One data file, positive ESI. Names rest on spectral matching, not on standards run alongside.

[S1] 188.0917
strong (>30%): 128.071 [C6H10NO2+ loss of C2H4O2]
medium (5-30%): 71.050 [C4H7O+] 72.045 [C3H6NO+] 90.055 [C3H8NO2+ loss of C5H6O2] 100.076 [C5H10NO+ loss of C3H4O3] 170.081 [C8H12NO3+ loss of H2O] 188.092 [C8H14NO4+ (precursor)]
weak (<5%): 82.066 96.081 110.060 124.076 142.086 142.122 160.097 [C7H14NO3+ loss of CO]
-> Ion C8H14NO4+, likely [M+H]+ of C8H13NO4; structure open. (p = 0.75). Eluted at 2.3 min.

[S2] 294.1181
strong (>30%): 126.055 [C6H8NO2+] 138.055 [C7H8NO2+]
medium (5-30%): 84.045 [C4H6NO+] 96.045 [C5H6NO+] 98.060 [C5H8NO+] 120.081 130.050 144.066 [C6H10NO3+] 147.076 168.065 [C8H10NO3+] 186.076 [C8H12NO4+] 276.106
weak (<5%): 97.029 [C5H5O2+] 109.029 [C6H5O2+]
-> [M+H]+ of N-Acetylmuramic Acid (C11H19NO8); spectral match. CC(O)=NC1C(O)OC(CO)C(O)C1OC(C)C(=O)O. (Organic oxygen compounds / Organooxygen compounds). Eluted at 2.8 min.

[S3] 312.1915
strong (>30%): 70.066 [C4H8N+ pyrrolinium (proline/pyrrolidine immonium)] 197.128 [C10H17N2O2+] 213.123 [C10H17N2O3+ loss of C5H9NO]
medium (5-30%): 72.081 [C4H10N+ valine immonium] 98.060 116.071 [C5H10NO2+] 169.134 [C9H17N2O+] 312.191 [C15H26N3O4+ (precursor)]
weak (<5%): 126.055 136.062 138.055 141.102 280.103
-> [M+H]+, C15H25N3O4, CC(C)C(N)C(=O)N1CCCC1C(=O)N1CCCC1C(=O)O, Val-pro-pro [level 2]. Eluted at 2.7 min.

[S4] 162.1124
strong (>30%): 70.066 [C4H8N+ loss of C3H8O3] 71.050 [C4H7O+ loss of C3H9NO2] 74.061 [C3H8NO+ loss of C4H8O2] 114.092 [C6H12NO+ loss of CH4O2] 144.102 [C7H14NO2+ loss of H2O]
medium (5-30%): 88.076 [C4H10NO+ loss of C3H6O2] 102.055 [C4H8NO2+ loss of C3H8O] 106.087 [C4H12NO2+ loss of C3H4O] 116.071 [C5H10NO2+ loss of C2H6O] 120.066 [C4H10NO3+ loss of C3H6] 126.091 [C7H12NO+ loss of 2 H2O] 162.113 [C7H16NO3+ (precursor)]
weak (<5%): 90.092 [C4H12NO+ loss of C3H4O2] 116.009
-> Composition C7H16NO3+; not identified further. (p = 1.00). Eluted at 2.5 min.

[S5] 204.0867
strong (>30%): 144.065 [C6H10NO3+ loss of C2H4O2]
medium (5-30%): 87.045 [C4H7O2+] 90.055 [C3H8NO2+] 116.071 [C5H10NO2+ loss of C3H4O3] 126.055 [C6H8NO2+ loss of C2H6O3] 138.055 [C7H8NO2+ loss of CH6O3] 176.092 [C7H14NO4+ loss of CO] 204.087 [C8H14NO5+ (precursor)]
weak (<5%): 84.045 98.060 [C5H8NO+] 114.055 115.059 168.065 186.076
-> Composition C8H14NO5+; not identified further. (p = 1.00). Eluted at 2.5 min.

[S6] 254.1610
strong (>30%): 195.113 [C10H15N2O2+ loss of CH5N3] 254.161 [C11H20N5O2+ (precursor)]
medium (5-30%): 70.066 [C4H8N+] 98.060 [C5H8NO+] 125.071 [C6H9N2O+] 136.062 [C5H6N5+] 167.118 [C9H15N2O+ loss of C2H5N3O] 194.129 [C10H16N3O+ loss of CH4N2O]
weak (<5%): 137.065 137.079 166.058 166.134 183.085 237.134 [C11H17N4O2+ loss of NH3]
-> Ion C11H20N5O2+, likely [M+H]+ of C11H19N5O2; structure open. Likely class: Carboxylic acids and derivatives. (p = 0.97). Eluted at 2.8 min.
Ranked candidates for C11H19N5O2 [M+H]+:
  Verpacamide A, NC(N)=NCCCC1NC(=O)C2CCCN2C1=O, p=0.57
  other, p=0.43

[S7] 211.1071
strong (>30%): 125.071 [C6H9N2O+ loss of C4H6O2] 152.071 [C8H10NO2+ loss of C2H5NO] 195.076 [C9H11N2O3+ loss of CH4]
medium (5-30%): 70.066 [C4H8N+] 134.060 [C8H8NO+ loss of C2H7NO2] 135.064 153.065 [C7H9N2O2+ loss of C3H6O] 153.074
weak (<5%): 86.097 125.007 136.076 167.118 171.076 194.080
-> Composition C10H15N2O3+; not identified further. (p = 0.95). Eluted at 2.7 min.

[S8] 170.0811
strong (>30%): 98.060 [C5H8NO+ loss of C3H4O2] 112.040 [C5H6NO2+ loss of C3H6O] 126.055 [C6H8NO2+ loss of C2H4O]
medium (5-30%): 70.066 [C4H8N+] 71.050 [C4H7O+ loss of C4H5NO2] 71.069 84.045 [C4H6NO+ loss of C4H6O2] 88.076 [C4H10NO+ loss of C4H2O2] 102.055 [C4H8NO2+ loss of C4H4O] 108.081 [C7H10N+ loss of CH2O3] 124.076 [C7H10NO+ loss of CH2O2] 148.977 154.050 [C7H8NO3+ loss of CH4] 154.086
-> Composition C8H12NO3+; not identified further. (p = 0.99). Eluted at 2.8 min.

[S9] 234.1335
strong (>30%): 86.097 [C5H12N+] 128.107 [C7H14NO+] 188.128 [C9H18NO3+ loss of CH2O2]
medium (5-30%): 88.040 [C3H6NO2+] 96.045 [C5H6NO+] 132.102 [C6H14NO2+] 142.050 152.107 [C9H14NO+ loss of CH6O4] 158.118 [C8H16NO2+ loss of C2H4O3] 170.118 [C9H16NO2+ loss of CH2O2 + H2O] 174.112 [C8H16NO3+ loss of C2H4O2] 198.112 [C10H16NO3+ loss of 2 H2O] 234.134 [C10H20NO5+ (precursor)]
weak (<5%): 103.039 [C4H7O3+]
-> Ion C10H20NO5+, likely [M+H]+ of C10H19NO5; structure open. Likely class: Carboxylic acids and derivatives. (p = 0.97). Eluted at 2.3 min.
Ranked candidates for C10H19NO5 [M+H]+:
  CC(C)CC(NCC(O)CC(=O)O)C(=O)O (in silico), p=0.16
  CC(C)CC(NCCC(O)C(=O)O)C(=O)O, p=0.11
  other, p=0.73

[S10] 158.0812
strong (>30%): 86.061 [C4H8NO+ loss of C3H4O2]
medium (5-30%): 73.029 [C3H5O2+ loss of C4H7NO] 98.060 [C5H8NO+ loss of C2H4O2] 140.070 [C7H10NO2+ loss of H2O] 158.081 [C7H12NO3+ (precursor)]
weak (<5%): 70.066 84.045 96.045 112.040 112.076 112.112 114.055 116.071 122.060
-> Composition C7H12NO3+; not identified further. (p = 1.00). Eluted at 2.2 min.

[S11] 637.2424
strong (>30%): 330.116 [C12H21NNaO8+]
medium (5-30%): 83.011 [C2H4NaO2+] 113.021 [C3H6NaO3+] 208.058 [C8H11NNaO4+] 258.095 [C9H17NNaO6+] 298.090 [C11H17NNaO7+]
weak (<5%): 138.055 148.037 226.069
-> Composition C24H42N2NaO16+; not identified further. Likely class: Organooxygen compounds. (p = 0.96). Eluted at 2.6 min.

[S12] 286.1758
strong (>30%): 70.066 [C4H8N+] 86.097 [C5H12N+] 175.119
medium (5-30%): 71.069 72.081 [C4H10N+] 116.071 [C5H10NO2+] 158.092 [C6H12N3O2+] 187.108 [C8H15N2O3+ loss of C5H9NO] 188.111 189.112 [C9H17O4+ loss of C4H7N3] 200.023 224.023 242.032 271.176
-> Ion C13H24N3O4+, likely [M+H]+ of C13H23N3O4; structure open. (p = 0.94). Eluted at 2.4 min.

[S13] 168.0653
strong (>30%): 71.050 [C4H7O+ loss of C4H3NO2] 72.045 [C3H6NO+ loss of C5H4O2] 110.060 [C6H8NO+ loss of C2H2O2] 111.056 124.076 [C7H10NO+ loss of CO2] 128.071 152.071
medium (5-30%): 82.066 [C5H8N+ loss of C3H2O3] 84.045 [C4H6NO+ loss of C4H4O2] 84.960 96.081 [C6H10N+ loss of C2O3] 100.076 110.072 134.060
-> Composition C8H10NO3+; not identified further. (p = 0.98). Eluted at 2.5 min.

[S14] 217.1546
strong (>30%): 72.081 [C4H10N+] 86.061 [C4H8NO+] 158.081 [C7H12NO3+ loss of C3H9N]
medium (5-30%): 128.071 [C6H10NO2+ loss of C4H11NO] 140.071 [C7H10NO2+ loss of C3H11NO]
weak (<5%): 73.029 74.061 118.086 [C5H12NO2+ loss of C5H9NO] 145.097 146.081 171.149 199.108 217.154 [C10H21N2O3+ (precursor)]
-> Ion C10H21N2O3+, likely [M+H]+ of C10H20N2O3; structure open. Likely class: Carboxylic acids and derivatives. (p = 0.97). Eluted at 2.3 min.

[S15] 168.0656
strong (>30%): 71.050 [C4H7O+ loss of C4H3NO2] 72.045 [C3H6NO+ loss of C5H4O2] 110.060 [C6H8NO+ loss of C2H2O2] 124.076 [C7H10NO+ loss of CO2] 128.071 152.071
medium (5-30%): 70.066 [C4H8N+ loss of C4H2O3] 82.066 [C5H8N+ loss of C3H2O3] 96.081 [C6H10N+ loss of C2O3] 98.006 100.076 111.056 134.060 152.091
-> Composition C8H10NO3+; not identified further. (p = 0.98). Eluted at 2.1 min.

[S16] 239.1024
strong (>30%): 177.066 [C9H9N2O2+ loss of C2H6O2] 191.081 [C10H11N2O2+ loss of CH4O2] 221.092 [C11H13N2O3+ loss of H2O] 239.102 [C11H15N2O4+ (precursor)]
medium (5-30%): 136.076 [C8H10NO+] 159.055 [C9H7N2O+ loss of C2H8O3] 165.054 [C9H9O3+ loss of C2H6N2O] 173.071 [C10H9N2O+ loss of CH6O3] 175.087 [C10H11N2O+ loss of CH2O2 + H2O] 182.081 [C9H12NO3+ loss of C2H3NO] 193.097 [C10H13N2O2+ loss of CH2O2] 203.081 [C11H11N2O2+ loss of 2 H2O]
weak (<5%): 123.044 [C7H7O2+] 132.044 [C8H6NO+]
-> Ion C11H15N2O4+, likely [M+H]+ of C11H14N2O4; structure open. (p = 0.81). Eluted at 2.8 min.

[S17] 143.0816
strong (>30%): 74.061 [C3H8NO+ loss of C3H3NO] 86.061 [C4H8NO+ loss of C2H3NO] 99.056 [C4H7N2O+ loss of C2H4O]
medium (5-30%): 71.050 [C4H7O+ loss of C2H4N2O] 85.029 [C4H5O2+ loss of C2H6N2] 99.045 [C5H7O2+ loss of CH4N2] 100.076 [C5H10NO+ loss of HNCO] 116.054 116.071 [C5H10NO2+ loss of HCN] 121.966 127.039 128.071
weak (<5%): 83.013 122.019
-> Composition C6H11N2O2+; not identified further. (p = 1.00). Eluted at 2.4 min.

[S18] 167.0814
strong (>30%): 125.071 [C6H9N2O+ loss of C2H2O] 167.081 [C8H11N2O2+ (precursor)]
medium (5-30%): 126.055 [C6H8NO2+ loss of C2H3N] 149.071 [C8H9N2O+ loss of H2O]
weak (<5%): 70.066 80.050 94.065 97.076 98.060 121.076 139.087 143.974 149.043 149.107
-> Ion C8H11N2O2+, likely [M+H]+ of C8H10N2O2; structure open. (p = 0.97). Eluted at 2.7 min.
Ranked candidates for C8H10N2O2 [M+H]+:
  N-(5-methyl-6-oxo-1H-pyridin-3-yl)acetamide, CC(=O)Nc1c[nH]c(=O)c(C)c1, p=0.45
  N-(4-methyl-6-oxo-1H-pyridin-3-yl)acetamide, CC(=O)Nc1c[nH]c(=O)cc1C, p=0.04
  other, p=0.51

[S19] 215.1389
strong (>30%): 72.081 [C4H10N+]
medium (5-30%): 70.066 [C4H8N+] 84.081 [C5H10N+] 86.061 [C4H8NO+] 116.071 [C5H10NO2+ loss of C5H9NO] 118.075 157.097 [C7H13N2O2+ loss of C3H6O] 158.081 [C7H12NO3+ loss of C3H7N]
weak (<5%): 74.061 117.074 118.086 128.071 154.123 [C9H16NO+ loss of CH3NO2] 171.149
-> Ion C10H19N2O3+, likely [M+H]+ of C10H18N2O3; structure open. Likely class: Carboxylic acids and derivatives. (p = 0.98). Eluted at 2.7 min.

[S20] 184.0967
strong (>30%): 84.045 [C4H6NO+] 115.050 126.055 [C6H8NO2+ loss of C3H6O] 144.065 [C6H10NO3+ loss of C3H4] 144.077
medium (5-30%): 70.066 [C4H8N+] 96.045 [C5H6NO+ loss of C4H8O2] 98.060 [C5H8NO+ loss of C4H6O2] 101.071 114.055 [C5H8NO2+ loss of C4H6O] 124.039 [C6H6NO2+ loss of C3H8O] 138.055 [C7H8NO2+ loss of C2H6O] 168.065 [C8H10NO3+ loss of CH4]
weak (<5%): 97.029
-> Composition C9H14NO3+; not identified further. (p = 0.99). Eluted at 2.3 min.

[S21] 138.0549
strong (>30%): 94.029 [C5H4NO+ loss of C2H4O] 112.040 [C5H6NO2+ loss of C2H2]
medium (5-30%): 74.097 86.061 94.066 [C6H8N+ loss of CO2] 95.086 98.060 112.076 116.966 122.060 125.047
weak (<5%): 84.045 [C4H6NO+ loss of C3H2O] 98.080 126.055
-> Composition C7H8NO2+; not identified further. (p = 0.99). Eluted at 2.2 min.

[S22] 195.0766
strong (>30%): 125.071 [C6H9N2O+ loss of C3H2O2] 177.102 195.076 [C9H11N2O3+ (precursor)]
medium (5-30%): 70.066 [C4H8N+] 153.066 [C7H9N2O2+ loss of C2H2O]
weak (<5%): 71.050 107.061 135.092 136.048 136.076 149.107 171.076 177.067
-> Composition C9H11N2O3+; not identified further. (p = 0.98). Eluted at 2.6 min.
Ranked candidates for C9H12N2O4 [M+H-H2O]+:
  O=C(O)CC1NC(=O)C2CCCN2C1=O, p=0.27
  other, p=0.73

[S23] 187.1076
strong (>30%): 86.061 [C4H8NO+] 128.071 [C6H10NO2+ loss of C2H5NO]
medium (5-30%): 70.066 [C4H8N+]
weak (<5%): 74.061 84.045 110.060 115.087 116.071 126.055 127.059 145.080 145.097 169.097 187.108 [C8H15N2O3+ (precursor)]
-> Composition C8H15N2O3+; not identified further. (p = 0.99). Eluted at 2.4 min.

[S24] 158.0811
strong (>30%): 71.050 [C4H7O+ loss of C3H5NO2] 86.061 [C4H8NO+ loss of C3H4O2] 98.060 [C5H8NO+ loss of C2H4O2] 116.071 [C5H10NO2+ loss of C2H2O] 140.071 [C7H10NO2+ loss of H2O] 158.081 [C7H12NO3+ (precursor)]
medium (5-30%): 70.029 [C3H4NO+ loss of C4H8O2] 70.066 [C4H8N+ loss of C3H4O3] 88.040 [C3H6NO2+ loss of C4H6O] 112.076 [C6H10NO+ loss of CH2O2] 112.112 114.055 [C5H8NO2+ loss of C2H4O] 122.060 [C7H8NO+ loss of 2 H2O] 127.045
-> Composition C7H12NO3+; not identified further. (p = 0.99). Eluted at 2.6 min.

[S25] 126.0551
strong (>30%): 84.045 [C4H6NO+ loss of C2H2O]
medium (5-30%): 126.055 [C6H8NO2+ (precursor)]
weak (<5%): 98.060 108.045 109.040
-> Composition C6H8NO2+; not identified further. (p = 0.94). Eluted at 2.3 min.

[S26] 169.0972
strong (>30%): 70.066 [C4H8N+ loss of C4H5NO2] 109.076 [C6H9N2+ loss of C2H4O2] 151.086 [C8H11N2O+ loss of H2O] 169.097 [C8H13N2O2+ (precursor)]
medium (5-30%): 94.029 [C5H4NO+ loss of C3H9NO] 98.060 [C5H8NO+ loss of C3H5NO] 110.060 [C6H8NO+ loss of C2H5NO] 113.035 [C4H5N2O2+ loss of C4H8] 123.092 [C7H11N2+ loss of CH2O2] 126.055 [C6H8NO2+ loss of C2H5N] 127.059 127.087 [C6H11N2O+ loss of C2H2O] 139.059 141.102 [C7H13N2O+ loss of CO]
-> Composition C8H13N2O2+; not identified further. (p = 1.00). Eluted at 2.3 min.

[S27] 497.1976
strong (>30%): 126.055 [C6H8NO2+] 138.055 [C7H8NO2+] 204.087 [C8H14NO5+ HexNAc oxonium]
medium (5-30%): 84.045 [C4H6NO+] 96.045 98.060 [C5H8NO+] 144.065 [C6H10NO3+] 168.065 [C8H10NO3+] 186.076 [C8H12NO4+] 276.108 [C11H18NO7+]
weak (<5%): 97.029 109.029 127.039 222.097
-> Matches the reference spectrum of (NAG)(NAM)-None. Formula C19H32N2O13, ion [M+H]+, structure OCC1OC(O)C(NC(C)=O)C(OC(C)C(=O)O)C1OC1OC(CO)C(O)C(O)C1NC(C)=O. (Organic oxygen compounds / Organooxygen compounds). Eluted at 2.5 min.

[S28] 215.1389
strong (>30%): 70.066 [C4H8N+] 72.081 [C4H10N+] 116.071 [C5H10NO2+ loss of C5H9NO]
medium (5-30%): 84.045 [C4H6NO+] 86.061 [C4H8NO+] 94.029 [C5H4NO+] 140.034 149.071 [C8H9N2O+ loss of C2H10O2] 151.087 [C8H11N2O+ loss of C2H8O2] 167.081 [C8H11N2O2+ loss of C2H8O] 179.081 197.092 198.076 215.138 [C10H19N2O3+ (precursor)]
-> Ion C10H19N2O3+, likely [M+H]+ of C10H18N2O3; structure open. Likely class: Carboxylic acids and derivatives. (p = 0.98). Eluted at 2.1 min.

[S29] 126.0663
strong (>30%): 84.045 [C4H6NO+ loss of CH2N2] 126.066 [C5H8N3O+ (precursor)]
medium (5-30%): 109.040 [C5H5N2O+ loss of NH3]
weak (<5%): 70.066 80.050 84.960 95.024 98.060 108.045
-> Composition C5H8N3O+; not identified further. (p = 1.00). Eluted at 2.4 min.

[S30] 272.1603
strong (>30%): 70.066 [C4H8N+] 127.087 [C6H11N2O+] 155.081 [C7H11N2O2+]
medium (5-30%): 215.139 [C10H19N2O3+ loss of C2H3NO] 272.160 [C12H22N3O4+ (precursor)]
weak (<5%): 72.081 [C4H10N+] 128.071 141.102 173.092 [C7H13N2O3+ loss of C5H9NO] 175.119 201.123 226.155 254.149 255.133
-> Ion C12H22N3O4+, likely [M+H]+ of C12H21N3O4; structure open. Likely class: Polypeptides. (p = 1.00). Eluted at 2.8 min.
Ranked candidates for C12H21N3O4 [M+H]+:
  Gly-Pro-Val, CC(C)C(NC(=O)C1CCCN1C(=O)CN)C(=O)O, p=0.53
  other, p=0.47

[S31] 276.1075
strong (>30%): 138.055 [C7H8NO2+]
medium (5-30%): 84.045 [C4H6NO+] 96.045 [C5H6NO+] 98.060 [C5H8NO+] 126.055 [C6H8NO2+] 144.065 [C6H10NO3+] 168.065 [C8H10NO3+] 186.076 [C8H12NO4+ loss of C3H6O3]
weak (<5%): 74.061 [C3H8NO+] 97.029 109.029 [C6H5O2+] 230.138 258.133 276.107 [C11H18NO7+ (precursor)]
-> Composition C11H18NO7+; not identified further. (p = 1.00). Eluted at 2.5 min.

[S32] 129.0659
strong (>30%): 84.045 [C4H6NO+ loss of CH3NO] 86.061 [C4H8NO+ loss of HNCO] 129.066 [C5H9N2O2+ (precursor)]
medium (5-30%): 73.040 [C2H5N2O+ loss of C3H4O] 84.081 101.071 [C4H9N2O+ loss of CO] 112.040 [C5H6NO2+ loss of NH3]
weak (<5%): 70.066 72.053 72.081 83.050 83.061 87.064 111.064
-> Composition C5H9N2O2+; not identified further. (p = 1.00). Eluted at 2.4 min.
Ranked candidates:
  5,6-dihydro thymine, CC1CNC(=O)NC1=O as [M+H]+, p=0.46
  2-methyl-2,5-dihydropyrazine-3,6-diol, CC1NC(=O)CNC1=O as [M+H]+, p=0.04
  beta-Ureidoisobutyric acid, CC(CNC(N)=O)C(=O)O as [M+H-H2O]+, p=0.03
  other, p=0.47

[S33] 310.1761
strong (>30%): 70.066 [C4H8N+] 136.062 213.123 [C10H17N2O3+ loss of C5H7NO]
medium (5-30%): 72.081 [C4H10N+] 84.081 [C5H10N+] 98.060 [C5H8NO+] 116.071 [C5H10NO2+] 122.060 [C7H8NO+] 126.055 [C6H8NO2+] 169.133 [C9H17N2O+] 197.128 [C10H17N2O2+] 253.118 [C12H17N2O4+ loss of C3H7N] 280.104 294.146 [C14H20N3O4+ loss of CH4]
-> Ion C15H24N3O4+, likely [M+H]+ of C15H23N3O4; structure open. (p = 0.96). Eluted at 2.3 min.
Ranked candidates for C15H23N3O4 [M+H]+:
  Pro-Pro-Pro, O=C(O)C1CCCN1C(=O)C1CCCN1C(=O)C1CCCN1, p=0.30
  other, p=0.70

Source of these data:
Mass spectrometer: Q Exactive
Preparation in this study: Agar plate cultures extracted with ethyl acetate, dried, redissolved in methanol; Vanquish UHPLC, C18 column, water/acetonitrile with formic acid gradient, Q Exactive Orbitrap, mixed polarity mode.
Study design: Streptomyces sp. 11-1-2, a potato scab pathogen, was cultured on two nutrient-rich agar media to profile its specialized metabolites, including the phytotoxins nigericin and geldanamycin. Extracts from strain cultures were compared with medium-only controls.
Run details: run type: medium control; medium: modified maltose-yeast extract-malt extract agar
Study: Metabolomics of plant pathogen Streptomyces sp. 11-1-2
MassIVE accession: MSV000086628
